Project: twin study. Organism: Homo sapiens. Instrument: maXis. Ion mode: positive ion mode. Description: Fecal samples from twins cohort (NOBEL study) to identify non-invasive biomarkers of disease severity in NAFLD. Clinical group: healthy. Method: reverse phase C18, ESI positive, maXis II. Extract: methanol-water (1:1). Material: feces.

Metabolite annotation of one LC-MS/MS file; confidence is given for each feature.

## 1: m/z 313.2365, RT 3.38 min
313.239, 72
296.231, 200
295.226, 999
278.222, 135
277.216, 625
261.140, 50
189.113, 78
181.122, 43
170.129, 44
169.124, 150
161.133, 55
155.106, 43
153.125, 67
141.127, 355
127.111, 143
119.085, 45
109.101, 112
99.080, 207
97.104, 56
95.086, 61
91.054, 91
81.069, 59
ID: The ion is C18H33O4+. (p = 1.00).
Fragment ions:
- 313.239: C18H33O4+ precursor
- 295.226: C18H31O3+
- 277.216: C18H29O2+
- 189.113: C9H17O4+
- 181.122: C11H17O2+
- 161.133: C12H17+
- 155.106: C9H15O2+
- 141.127: C9H17O+
- 127.111: C8H15O+
- 119.085: C9H11+
- 109.101: C8H13+
- 99.080: C6H11O+
- 95.086: C7H11+
- 91.054: C7H7+
- 81.069: C6H9+

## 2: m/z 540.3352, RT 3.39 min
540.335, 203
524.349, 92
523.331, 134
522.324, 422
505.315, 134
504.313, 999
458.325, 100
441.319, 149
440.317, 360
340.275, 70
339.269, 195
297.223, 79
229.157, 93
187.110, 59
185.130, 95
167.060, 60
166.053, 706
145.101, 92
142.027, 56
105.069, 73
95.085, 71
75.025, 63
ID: C29H50NO6S+; most likely C29H49NO6S as [M+H]+. No structure assigned. Class: Steroids and steroid derivatives. (p = 0.92).
Possible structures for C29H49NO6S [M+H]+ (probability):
- 0.19 CC(CCC(=O)NC(CCS(C)=O)C(=O)O)C1CCC2C3CCC4CC(O)CCC4(C)C3CC(O)C12C (in silico)
- 0.81 not listed
Fragment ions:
- 540.335: C29H50NO6S+ precursor
- 523.331: C29H49NO5S+•
- 522.324: C29H48NO5S+
- 504.313: C29H46NO4S+
- 458.325: C28H44NO4+
- 297.223: C18H33OS+
- 229.157: C16H21O+
- 187.110: C13H15O+
- 166.053: C5H12NO3S+
- 145.101: C11H13+
- 105.069: C8H9+
- 95.085: C7H11+
- 75.025: C3H7S+

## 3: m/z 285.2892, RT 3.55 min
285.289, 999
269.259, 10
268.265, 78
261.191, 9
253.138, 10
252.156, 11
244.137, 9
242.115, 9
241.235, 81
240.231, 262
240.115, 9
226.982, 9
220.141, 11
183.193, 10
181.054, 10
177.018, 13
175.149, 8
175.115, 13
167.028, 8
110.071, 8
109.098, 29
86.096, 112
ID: C17H37N2O+; most likely C17H36N2O as [M+H]+. No structure assigned. (p = 0.98).
Fragment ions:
- 285.289: C17H37N2O+ precursor
- 240.231: C15H30NO+
- 86.096: C5H12N+

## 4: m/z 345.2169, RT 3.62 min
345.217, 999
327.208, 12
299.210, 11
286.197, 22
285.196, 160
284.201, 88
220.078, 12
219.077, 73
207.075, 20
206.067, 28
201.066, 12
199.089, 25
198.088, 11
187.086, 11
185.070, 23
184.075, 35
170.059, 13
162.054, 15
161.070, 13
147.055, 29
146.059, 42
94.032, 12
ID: C20H29N2O3+; most likely C20H28N2O3 as [M+H]+. No structure assigned. (p = 0.83).
Fragment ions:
- 345.217: C20H29N2O3+ precursor
- 327.208: C20H27N2O2+
- 299.210: C19H27N2O+
- 285.196: C18H25N2O+
- 284.201: C19H26NO+
- 219.077: C11H11N2O3+
- 207.075: C10H11N2O3+
- 206.067: C10H10N2O3+•
- 201.066: C11H9N2O2+
- 187.086: C11H11N2O+
- 185.070: C11H9N2O+
- 184.075: C12H10NO+
- 170.059: C11H8NO+
- 162.054: C9H8NO2+
- 161.070: C9H9N2O+
- 147.055: C8H7N2O+
- 146.059: C9H8NO+

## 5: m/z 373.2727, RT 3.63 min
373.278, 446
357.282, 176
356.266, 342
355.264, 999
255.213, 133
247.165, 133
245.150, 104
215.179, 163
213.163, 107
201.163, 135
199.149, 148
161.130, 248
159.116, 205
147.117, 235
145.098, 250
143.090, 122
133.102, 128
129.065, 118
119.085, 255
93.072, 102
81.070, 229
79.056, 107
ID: The ion is C24H37O3+. Class: Steroids and steroid derivatives. (p = 0.99).
Fragment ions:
- 355.264: C24H35O2+
- 215.179: C16H23+
- 213.163: C16H21+
- 201.163: C15H21+
- 199.149: C15H19+
- 159.116: C12H15+
- 147.117: C11H15+
- 119.085: C9H11+
- 81.070: C6H9+

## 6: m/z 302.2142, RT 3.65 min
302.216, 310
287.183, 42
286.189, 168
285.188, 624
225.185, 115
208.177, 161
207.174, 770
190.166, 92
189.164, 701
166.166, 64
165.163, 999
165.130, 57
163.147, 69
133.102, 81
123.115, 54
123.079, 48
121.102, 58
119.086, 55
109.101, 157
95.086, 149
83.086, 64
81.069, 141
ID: The ion is C16H32NO2S+. Class: Fatty Acyls. (p = 0.97).
Fragment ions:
- 302.216: C16H32NO2S+ precursor
- 285.188: C16H29O2S+
- 225.185: C14H25O2+
- 207.174: C14H23O+
- 189.164: C14H21+
- 165.163: C12H21+
- 163.147: C12H19+
- 123.115: C9H15+
- 123.079: C8H11O+
- 119.086: C9H11+
- 109.101: C8H13+
- 95.086: C7H11+
- 83.086: C6H11+
- 81.069: C6H9+

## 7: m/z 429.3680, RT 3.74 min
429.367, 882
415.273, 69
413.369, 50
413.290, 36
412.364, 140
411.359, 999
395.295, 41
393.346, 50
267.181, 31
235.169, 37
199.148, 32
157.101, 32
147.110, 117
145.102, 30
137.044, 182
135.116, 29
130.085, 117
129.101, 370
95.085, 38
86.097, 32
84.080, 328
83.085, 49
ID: Tentative composition C24H49N2O4+. (p = 0.88).
Fragment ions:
- 429.367: C24H49N2O4+ precursor
- 411.359: C24H47N2O3+
- 393.346: C24H45N2O2+
- 129.101: C6H13N2O+
- 84.080: C5H10N+
- 83.085: C6H11+

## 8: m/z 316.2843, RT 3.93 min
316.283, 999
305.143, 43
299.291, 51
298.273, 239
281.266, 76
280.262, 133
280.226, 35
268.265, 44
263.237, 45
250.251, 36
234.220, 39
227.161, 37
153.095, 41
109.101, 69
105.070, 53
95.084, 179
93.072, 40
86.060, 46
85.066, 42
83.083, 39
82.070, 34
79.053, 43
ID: The ion is C18H38NO3+. (p = 0.99).
Possible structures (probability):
- 0.07 FA 18:1+1O, CCCCCCCCC1OC1CCCCCCCC(=O)O as [M+NH4]+
- 0.05 Prosopine, CC(O)CCCCCCCCCCC1CCC(O)C(CO)N1 as [M+H]+
- 0.88 not listed
Fragment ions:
- 316.283: C18H38NO3+ precursor
- 298.273: C18H36NO2+
- 280.262: C18H34NO+
- 263.237: C18H31O+
- 250.251: C17H32N+
- 234.220: C16H28N+
- 109.101: C8H13+
- 105.070: C8H9+
- 95.084: C7H11+
- 86.060: C4H8NO+
- 79.053: C6H7+

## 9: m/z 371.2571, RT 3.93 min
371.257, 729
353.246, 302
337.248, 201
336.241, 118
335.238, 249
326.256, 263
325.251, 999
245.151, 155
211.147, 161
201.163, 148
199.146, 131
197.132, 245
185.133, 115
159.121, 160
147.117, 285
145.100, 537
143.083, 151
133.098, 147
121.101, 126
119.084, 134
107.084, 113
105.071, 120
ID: The ion is C24H35O3+. Class: Steroids and steroid derivatives. (p = 1.00).
Fragment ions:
- 371.257: C24H35O3+ precursor
- 353.246: C24H33O2+
- 335.238: C24H31O+
- 325.251: C23H33O+
- 211.147: C16H19+
- 201.163: C15H21+
- 197.132: C15H17+
- 185.133: C14H17+
- 147.117: C11H15+
- 145.100: C11H13+
- 121.101: C9H13+
- 107.084: C8H11+

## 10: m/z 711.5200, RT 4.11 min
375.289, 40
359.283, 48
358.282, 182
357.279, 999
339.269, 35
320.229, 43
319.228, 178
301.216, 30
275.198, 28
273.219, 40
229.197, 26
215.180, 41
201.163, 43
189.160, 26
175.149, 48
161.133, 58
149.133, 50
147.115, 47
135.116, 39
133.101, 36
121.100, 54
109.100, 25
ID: Ion C44H71O7+; neutral C44H70O7, RDBE 10; structure open.
Fragment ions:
- 357.279: C24H37O2+
- 319.228: C20H31O3+
- 273.219: C19H29O+
- 215.180: C16H23+
- 201.163: C15H21+
- 161.133: C12H17+
- 149.133: C11H17+
- 121.100: C9H13+

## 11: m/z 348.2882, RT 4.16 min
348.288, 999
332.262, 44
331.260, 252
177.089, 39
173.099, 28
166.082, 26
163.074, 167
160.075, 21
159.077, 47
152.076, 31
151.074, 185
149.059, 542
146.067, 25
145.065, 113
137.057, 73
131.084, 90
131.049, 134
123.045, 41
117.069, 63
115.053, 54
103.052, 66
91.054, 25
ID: The ion is C22H38NO2+. Class: Carboxylic acids and derivatives. (p = 1.00).
Fragment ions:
- 348.288: C22H38NO2+ precursor
- 331.260: C22H35O2+
- 151.074: C9H11O2+
- 149.059: C9H9O2+
- 145.065: C10H9O+
- 131.084: C10H11+
- 131.049: C9H7O+
- 117.069: C9H9+
- 115.053: C9H7+
- 91.054: C7H7+

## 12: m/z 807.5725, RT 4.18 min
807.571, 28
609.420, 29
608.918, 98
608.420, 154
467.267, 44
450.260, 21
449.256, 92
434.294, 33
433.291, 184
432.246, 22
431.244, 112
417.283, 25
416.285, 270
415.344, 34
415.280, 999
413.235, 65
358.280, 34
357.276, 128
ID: The ion is C48H80NaO8+. Class: Steroids and steroid derivatives. (p = 1.00).
Fragment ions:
- 807.571: C48H80NaO8+ precursor
- 431.244: C25H35O6+
- 415.280: C24H40NaO4+

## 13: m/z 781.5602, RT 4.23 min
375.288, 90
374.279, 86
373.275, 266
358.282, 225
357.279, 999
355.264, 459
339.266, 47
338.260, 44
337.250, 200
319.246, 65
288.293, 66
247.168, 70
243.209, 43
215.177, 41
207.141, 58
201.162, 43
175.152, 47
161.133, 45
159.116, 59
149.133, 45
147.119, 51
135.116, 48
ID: The ion is C48H77O8+. Class: Steroids and steroid derivatives. (p = 0.98).
Possible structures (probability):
- 0.10 7alpha-hydroxy-3-oxo-5beta-cholan-24-oate, CC(CCC(=O)O)C1CCC2C3C(O)CC4CC(=O)CCC4(C)C3CCC12C as [2M+H]+
- 0.05 CC(CCC(=O)O)C1CCC2C3C(O)CC4CC(OC(=O)CCC(C)C5CCC6C7C(O)CC8CC(O)CCC8(C)C7CC(=O)C56C)CCC4(C)C3CCC12C as [M+H]+
- 0.04 12alpha-hydroxy-3-oxo-5beta-cholan-24-oate, CC(CCC(=O)O)C1CCC2C3CCC4CC(=O)CCC4(C)C3CC(O)C12C as [2M+H]+
- 0.81 not listed
Fragment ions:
- 375.288: C24H39O3+
- 373.275: C24H37O3+
- 357.279: C24H37O2+
- 355.264: C24H35O2+
- 339.266: C24H35O+
- 337.250: C24H33O+
- 319.246: C17H35O5+
- 247.168: C16H23O2+
- 243.209: C18H27+
- 215.177: C16H23+
- 161.133: C12H17+
- 159.116: C12H15+
- 149.133: C11H17+
- 135.116: C10H15+

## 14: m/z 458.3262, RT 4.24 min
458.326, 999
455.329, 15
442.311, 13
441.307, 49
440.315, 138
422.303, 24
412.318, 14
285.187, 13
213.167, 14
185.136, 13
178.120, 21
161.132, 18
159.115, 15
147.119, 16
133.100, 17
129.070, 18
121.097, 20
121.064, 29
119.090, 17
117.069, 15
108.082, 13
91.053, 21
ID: The ion is C28H44NO4+. (p = 0.94).
Fragment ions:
- 458.326: C28H44NO4+ precursor
- 440.315: C28H42NO3+
- 422.303: C28H40NO2+
- 412.318: C27H42NO2+
- 161.132: C12H17+
- 133.100: C10H13+
- 129.070: C10H9+
- 121.064: C8H9O+
- 117.069: C9H9+
- 91.053: C7H7+

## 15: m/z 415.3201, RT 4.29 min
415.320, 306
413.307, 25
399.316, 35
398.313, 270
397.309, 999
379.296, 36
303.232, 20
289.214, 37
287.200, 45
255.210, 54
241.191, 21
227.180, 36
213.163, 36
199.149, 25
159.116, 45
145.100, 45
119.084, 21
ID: The ion is C27H43O3+. (p = 1.00).
Fragment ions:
- 415.320: C27H43O3+ precursor
- 397.309: C27H41O2+
- 287.200: C19H27O2+
- 255.210: C19H27+
- 159.116: C12H15+
- 145.100: C11H13+

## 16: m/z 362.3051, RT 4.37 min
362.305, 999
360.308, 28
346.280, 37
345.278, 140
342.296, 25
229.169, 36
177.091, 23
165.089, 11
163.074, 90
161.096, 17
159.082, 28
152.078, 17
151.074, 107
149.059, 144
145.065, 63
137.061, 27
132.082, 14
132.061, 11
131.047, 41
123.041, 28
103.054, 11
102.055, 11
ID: The ion is C23H40NO2+. Class: Carboxylic acids and derivatives. (p = 0.99).
Fragment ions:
- 362.305: C23H40NO2+ precursor
- 345.278: C23H37O2+
- 177.091: C11H13O2+
- 163.074: C10H11O2+
- 161.096: C11H13O+
- 151.074: C9H11O2+
- 149.059: C9H9O2+
- 145.065: C10H9O+
- 137.061: C8H9O2+
- 103.054: C8H7+
- 102.055: C4H8NO2+

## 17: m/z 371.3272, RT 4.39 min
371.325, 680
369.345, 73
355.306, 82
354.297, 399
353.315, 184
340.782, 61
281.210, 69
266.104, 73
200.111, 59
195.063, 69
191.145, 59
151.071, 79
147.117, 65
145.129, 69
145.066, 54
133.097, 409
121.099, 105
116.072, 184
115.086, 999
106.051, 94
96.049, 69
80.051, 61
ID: The ion is C21H43N2O3+. (p = 0.99).
Fragment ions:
- 371.325: C21H43N2O3+ precursor
- 354.297: C21H40NO3+
- 353.315: C21H41N2O2+
- 147.117: C11H15+
- 133.097: C5H13N2O2+
- 115.086: C5H11N2O+

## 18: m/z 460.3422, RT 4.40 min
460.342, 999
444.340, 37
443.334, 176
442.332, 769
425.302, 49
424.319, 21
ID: The ion is C28H46NO4+. Class: Steroids and steroid derivatives. (p = 1.00).
Fragment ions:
- 460.342: C28H46NO4+ precursor
- 442.332: C28H44NO3+
- 425.302: C28H41O3+

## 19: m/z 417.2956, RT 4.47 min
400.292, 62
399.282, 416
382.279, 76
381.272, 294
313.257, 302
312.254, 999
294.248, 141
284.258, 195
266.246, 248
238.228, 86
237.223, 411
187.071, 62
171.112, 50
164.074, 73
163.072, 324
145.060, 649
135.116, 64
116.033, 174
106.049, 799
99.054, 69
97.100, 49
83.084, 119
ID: C21H41N2O6+; most likely C21H40N2O6 as [M+H]+. No structure assigned. Class: Carboxylic acids and derivatives. (p = 0.96).
Possible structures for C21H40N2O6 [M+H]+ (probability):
- 0.15 CCCCCCCCCCCCCC(O)CC(=O)NCC(=O)NC(CO)C(=O)O (in silico)
- 0.06 CC(C)CCCCCCCCCCC(O)CC(=O)NCC(=O)NC(CO)C(=O)O (in silico)
- 0.79 not listed
Fragment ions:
- 399.282: C21H39N2O5+
- 381.272: C21H37N2O4+
- 312.254: C18H34NO3+
- 284.258: C17H34NO2+
- 266.246: C17H32NO+
- 187.071: C7H11N2O4+
- 171.112: C8H15N2O2+
- 163.072: C5H11N2O4+
- 145.060: C5H9N2O3+
- 135.116: C10H15+
- 116.033: C4H6NO3+
- 106.049: C3H8NO3+
- 99.054: C4H7N2O+
- 97.100: C7H13+
- 83.084: C6H11+

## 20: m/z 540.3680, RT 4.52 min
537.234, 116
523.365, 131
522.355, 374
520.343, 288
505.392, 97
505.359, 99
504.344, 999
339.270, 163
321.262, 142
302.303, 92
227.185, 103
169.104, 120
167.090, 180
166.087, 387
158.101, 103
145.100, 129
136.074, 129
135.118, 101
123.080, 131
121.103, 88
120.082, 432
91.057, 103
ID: C33H50NO5+; most likely C33H49NO5 as [M+H]+. No structure assigned. Class: Steroids and steroid derivatives. (p = 0.95).
Possible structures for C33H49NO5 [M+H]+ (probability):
- 0.08 Phenylalanine conjugated chenodeoxycholic acid, CC(CCC(=O)NC(Cc1ccccc1)C(=O)O)C1CCC2C3C(O)CC4CC(O)CCC4(C)C3CCC12C
- 0.05 Phe-DCA, CC(CCC(=O)NC(Cc1ccccc1)C(=O)O)C1CCC2C3CCC4CC(O)CCC4(C)C3CC(O)C12C
- 0.87 not listed
Fragment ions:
- 523.365: C33H49NO4+•
- 522.355: C33H48NO4+
- 504.344: C33H46NO3+
- 321.262: C17H37O5+
- 302.303: C18H40NO2+
- 145.100: C11H13+
- 136.074: C8H10NO+
- 123.080: C8H11O+
- 120.082: C8H10N+

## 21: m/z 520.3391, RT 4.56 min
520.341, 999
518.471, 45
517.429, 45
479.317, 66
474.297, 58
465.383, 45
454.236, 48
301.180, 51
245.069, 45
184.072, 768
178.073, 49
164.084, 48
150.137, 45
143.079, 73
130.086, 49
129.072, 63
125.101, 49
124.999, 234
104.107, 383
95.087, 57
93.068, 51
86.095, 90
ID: Lipid: LPC 18:2 (C26H50NO7P, [M+H]+).
Fragment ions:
- 520.341: C26H51NO7P+ precursor
- 474.297: C24H45NO6P+
- 184.072: C5H15NO4P+
- 130.086: C6H12NO2+
- 124.999: C2H6O4P+
- 104.107: C5H14NO+
- 86.095: C5H12N+

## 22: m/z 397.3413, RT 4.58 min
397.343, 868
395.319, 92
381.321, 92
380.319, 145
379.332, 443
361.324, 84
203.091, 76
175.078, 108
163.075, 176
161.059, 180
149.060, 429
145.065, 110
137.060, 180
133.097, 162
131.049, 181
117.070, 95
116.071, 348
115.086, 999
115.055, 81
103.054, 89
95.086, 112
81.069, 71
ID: C23H45N2O3+; most likely C23H44N2O3 as [M+H]+. No structure assigned. Class: Carboxylic acids and derivatives. (p = 0.83).
Fragment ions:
- 397.343: C23H45N2O3+ precursor
- 379.332: C23H43N2O2+
- 163.075: C10H11O2+
- 161.059: C10H9O2+
- 149.060: C9H9O2+
- 145.065: C10H9O+
- 137.060: C8H9O2+
- 133.097: C5H13N2O2+
- 131.049: C9H7O+
- 117.070: C9H9+
- 116.071: C5H10NO2+
- 115.086: C5H11N2O+
- 115.055: C9H7+
- 103.054: C8H7+
- 95.086: C7H11+
- 81.069: C6H9+

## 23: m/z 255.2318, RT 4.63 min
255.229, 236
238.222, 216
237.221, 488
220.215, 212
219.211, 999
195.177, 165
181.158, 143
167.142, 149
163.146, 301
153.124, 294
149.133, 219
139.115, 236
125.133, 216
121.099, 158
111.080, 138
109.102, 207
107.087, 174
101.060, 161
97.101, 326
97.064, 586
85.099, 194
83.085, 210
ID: The ion is C16H31O2+. (p = 1.00).
Fragment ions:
- 255.229: C16H31O2+ precursor
- 237.221: C16H29O+
- 219.211: C16H27+
- 181.158: C12H21O+
- 167.142: C11H19O+
- 125.133: C9H17+
- 111.080: C7H11O+
- 101.060: C5H9O2+
- 97.101: C7H13+
- 97.064: C6H9O+
- 83.085: C6H11+

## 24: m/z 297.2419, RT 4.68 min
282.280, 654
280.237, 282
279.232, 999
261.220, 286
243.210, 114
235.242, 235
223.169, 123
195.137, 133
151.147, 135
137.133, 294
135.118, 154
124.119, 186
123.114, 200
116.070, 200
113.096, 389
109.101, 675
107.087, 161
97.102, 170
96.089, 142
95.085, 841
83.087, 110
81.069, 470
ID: The ion is C18H33O3+. (p = 1.00).
Fragment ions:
- 279.232: C18H31O2+
- 261.220: C18H29O+
- 243.210: C18H27+
- 235.242: C17H31+
- 223.169: C14H23O2+
- 195.137: C12H19O2+
- 151.147: C11H19+
- 137.133: C10H17+
- 113.096: C7H13O+
- 109.101: C8H13+
- 97.102: C7H13+
- 95.085: C7H11+
- 81.069: C6H9+

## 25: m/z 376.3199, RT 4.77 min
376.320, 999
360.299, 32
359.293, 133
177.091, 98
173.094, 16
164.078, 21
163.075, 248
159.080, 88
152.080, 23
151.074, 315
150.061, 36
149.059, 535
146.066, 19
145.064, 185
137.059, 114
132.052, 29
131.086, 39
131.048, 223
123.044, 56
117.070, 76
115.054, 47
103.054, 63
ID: The ion is C24H42NO2+. Class: Carboxylic acids and derivatives. (p = 1.00).
Fragment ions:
- 376.320: C24H42NO2+ precursor
- 359.293: C24H39O2+
- 177.091: C11H13O2+
- 163.075: C10H11O2+
- 159.080: C11H11O+
- 151.074: C9H11O2+
- 149.059: C9H9O2+
- 145.064: C10H9O+
- 137.059: C8H9O2+
- 131.086: C10H11+
- 131.048: C9H7O+
- 123.044: C7H7O2+
- 117.070: C9H9+
- 115.054: C9H7+
- 103.054: C8H7+
